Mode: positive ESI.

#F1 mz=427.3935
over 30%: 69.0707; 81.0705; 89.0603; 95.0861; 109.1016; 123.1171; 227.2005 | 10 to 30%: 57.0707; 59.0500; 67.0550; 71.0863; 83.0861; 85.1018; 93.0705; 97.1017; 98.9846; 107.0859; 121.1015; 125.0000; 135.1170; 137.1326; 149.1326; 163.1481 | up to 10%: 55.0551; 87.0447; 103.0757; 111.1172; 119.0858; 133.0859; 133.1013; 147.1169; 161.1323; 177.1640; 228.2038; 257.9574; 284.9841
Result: Level 3: C30H50O | [M+H]+ | lanosterol or isomer | CC(C)=CCCC(C)C1CCC2(C)C3=C(CCC12C)C1(C)CCC(O)C(C)(C)C1CC3. Elutes at 1605 s.
Peaks:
m/z 161.1323 C12H17+
m/z 149.1326 C11H17+
m/z 147.1169 C11H15+
m/z 135.1170 C10H15+
m/z 123.1171 C9H15+
m/z 121.1015 C9H13+
m/z 119.0858 C9H11+
m/z 109.1016 C8H13+
m/z 107.0859 C8H11+
m/z 95.0861 C7H11+
m/z 93.0705 C7H9+
m/z 81.0705 C6H9+
m/z 69.0707 C5H9+
m/z 67.0550 C5H7+

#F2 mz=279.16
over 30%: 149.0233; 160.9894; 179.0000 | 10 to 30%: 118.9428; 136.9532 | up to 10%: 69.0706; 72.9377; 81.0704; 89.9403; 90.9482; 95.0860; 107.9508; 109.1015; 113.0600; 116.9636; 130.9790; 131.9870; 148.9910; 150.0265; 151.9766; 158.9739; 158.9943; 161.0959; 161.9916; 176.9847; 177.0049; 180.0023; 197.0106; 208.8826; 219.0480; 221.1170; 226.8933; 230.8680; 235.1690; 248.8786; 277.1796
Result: Not annotated. Elutes at 1651 s.

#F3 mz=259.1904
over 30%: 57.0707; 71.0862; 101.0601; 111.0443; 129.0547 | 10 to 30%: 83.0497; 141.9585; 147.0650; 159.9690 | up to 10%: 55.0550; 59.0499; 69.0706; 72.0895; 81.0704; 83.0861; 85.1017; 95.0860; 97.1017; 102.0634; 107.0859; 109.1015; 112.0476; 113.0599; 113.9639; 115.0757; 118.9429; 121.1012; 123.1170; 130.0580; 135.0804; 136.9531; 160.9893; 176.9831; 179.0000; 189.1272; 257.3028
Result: [M+H]+ of C14H26O4. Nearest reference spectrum dibutyladipate, CCCCOC(=O)CCCCC(=O)OCCCC; the fit is partial, so an isomer is as likely. Elutes at 1717 s.
Peaks:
m/z 147.0650 C6H11O4+
m/z 129.0547 C6H9O3+
m/z 111.0443 C6H7O2+
m/z 101.0601 C5H9O2+
m/z 83.0497 C5H7O+
m/z 69.0706 C5H9+
m/z 57.0707 C4H9+
m/z 55.0550 C4H7+

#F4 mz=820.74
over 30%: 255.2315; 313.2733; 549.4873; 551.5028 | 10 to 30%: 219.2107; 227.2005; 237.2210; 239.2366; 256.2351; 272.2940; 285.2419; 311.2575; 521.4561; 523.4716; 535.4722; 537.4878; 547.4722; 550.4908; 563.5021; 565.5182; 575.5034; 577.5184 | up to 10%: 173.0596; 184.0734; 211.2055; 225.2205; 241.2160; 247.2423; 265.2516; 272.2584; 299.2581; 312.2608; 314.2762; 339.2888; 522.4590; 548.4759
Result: Level 3: TG 48:2 | C51H94O6 | [M+NH4]+. Only the total of carbons and double bonds is known. Elutes at 1934 s.
Peaks:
m/z 547.4722 C35H63O4+
m/z 537.4878 C34H65O4+
m/z 535.4722 C34H63O4+
m/z 272.2584 C16H34NO2+
m/z 247.2423 C18H31+
m/z 219.2107 C16H27+
m/z 173.0596 C11H9O2+

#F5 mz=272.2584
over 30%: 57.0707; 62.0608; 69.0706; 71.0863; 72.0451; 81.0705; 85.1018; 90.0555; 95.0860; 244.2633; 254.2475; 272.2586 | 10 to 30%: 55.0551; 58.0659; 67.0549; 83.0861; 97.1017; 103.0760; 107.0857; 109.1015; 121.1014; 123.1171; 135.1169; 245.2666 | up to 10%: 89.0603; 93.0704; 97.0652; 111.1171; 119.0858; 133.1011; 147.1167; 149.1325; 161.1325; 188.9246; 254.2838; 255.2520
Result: NAE 14:0, C16H33NO2, [M+H]+; N-acylethanolamine by its class-specific fragments. Branching and the place of the chain on the backbone are not determined. Elutes at 1956 s.
Peaks:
m/z 272.2586 C16H34NO2+ precursor
m/z 149.1325 C11H17+
m/z 147.1167 C11H15+
m/z 135.1169 C10H15+
m/z 123.1171 C9H15+
m/z 121.1014 C9H13+
m/z 119.0858 C9H11+
m/z 111.1171 C8H15+
m/z 109.1015 C8H13+
m/z 107.0857 C8H11+
m/z 103.0760 C5H11O2+
m/z 97.1017 C7H13+
m/z 97.0652 C6H9O+
m/z 95.0860 C7H11+
m/z 93.0704 C7H9+
m/z 90.0555 C3H8NO2+
m/z 85.1018 C6H13+
m/z 83.0861 C6H11+
m/z 81.0705 C6H9+
m/z 72.0451 C3H6NO+
m/z 71.0863 C5H11+
m/z 69.0706 C5H9+
m/z 67.0549 C5H7+
m/z 62.0608 C2H8NO+
m/z 58.0659 C3H8N+
m/z 57.0707 C4H9+
m/z 55.0551 C4H7+

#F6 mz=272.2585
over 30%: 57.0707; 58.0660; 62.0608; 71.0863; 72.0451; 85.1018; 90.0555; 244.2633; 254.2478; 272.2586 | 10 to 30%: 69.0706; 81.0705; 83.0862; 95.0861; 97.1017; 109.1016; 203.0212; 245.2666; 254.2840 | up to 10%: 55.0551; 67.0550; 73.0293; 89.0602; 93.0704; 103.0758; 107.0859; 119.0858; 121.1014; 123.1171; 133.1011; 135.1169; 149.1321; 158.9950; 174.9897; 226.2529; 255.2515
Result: Level 3: NAE 14:0 | C16H33NO2 | [M+H]+. The spectrum gives chain length, not branching or attachment site. Elutes at 1993 s.
Peaks:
m/z 272.2586 C16H34NO2+ precursor
m/z 135.1169 C10H15+
m/z 123.1171 C9H15+
m/z 121.1014 C9H13+
m/z 119.0858 C9H11+
m/z 109.1016 C8H13+
m/z 107.0859 C8H11+
m/z 103.0758 C5H11O2+
m/z 97.1017 C7H13+
m/z 95.0861 C7H11+
m/z 93.0704 C7H9+
m/z 90.0555 C3H8NO2+
m/z 85.1018 C6H13+
m/z 83.0862 C6H11+
m/z 81.0705 C6H9+
m/z 73.0293 C3H5O2+
m/z 72.0451 C3H6NO+
m/z 71.0863 C5H11+
m/z 69.0706 C5H9+
m/z 67.0550 C5H7+
m/z 62.0608 C2H8NO+
m/z 58.0660 C3H8N+
m/z 57.0707 C4H9+
m/z 55.0551 C4H7+

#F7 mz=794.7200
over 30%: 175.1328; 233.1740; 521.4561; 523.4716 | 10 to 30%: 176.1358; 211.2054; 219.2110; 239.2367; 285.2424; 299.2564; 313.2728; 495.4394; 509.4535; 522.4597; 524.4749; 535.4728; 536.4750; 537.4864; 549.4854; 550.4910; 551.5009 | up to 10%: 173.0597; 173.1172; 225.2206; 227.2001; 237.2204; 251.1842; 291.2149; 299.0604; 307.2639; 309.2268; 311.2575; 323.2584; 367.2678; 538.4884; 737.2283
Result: triacylglycerol; TG 46:1; C49H92O6; [M+NH4]+. Only the total of carbons and double bonds is known. Elutes at 2010 s.
Peaks:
m/z 535.4728 C34H63O4+
m/z 307.2639 C20H35O2+
m/z 219.2110 C16H27+
m/z 175.1328 C9H19O3+
m/z 173.1172 C9H17O3+
m/z 173.0597 C11H9O2+

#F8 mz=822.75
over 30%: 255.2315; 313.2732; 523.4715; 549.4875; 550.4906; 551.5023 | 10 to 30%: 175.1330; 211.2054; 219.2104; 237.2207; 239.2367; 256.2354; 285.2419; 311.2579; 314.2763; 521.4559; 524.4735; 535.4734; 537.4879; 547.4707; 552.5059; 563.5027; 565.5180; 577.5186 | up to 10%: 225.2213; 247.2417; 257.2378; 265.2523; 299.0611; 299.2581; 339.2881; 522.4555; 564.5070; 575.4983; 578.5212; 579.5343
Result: Lipid: TG 48:1 (C51H96O6, [M+NH4]+). Elutes at 2016 s.
Peaks:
m/z 537.4879 C34H65O4+
m/z 535.4734 C34H63O4+
m/z 522.4555 C32H60NO4+
m/z 299.2581 C18H35O3+
m/z 225.2213 C15H29O+
m/z 175.1330 C9H19O3+

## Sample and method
Sample origin: Theonella swinhoei
Mass spectrometer: Q Exactive
Preparation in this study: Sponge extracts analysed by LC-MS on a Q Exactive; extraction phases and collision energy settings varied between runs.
Project: Theonella swinhoei (white chemotype)
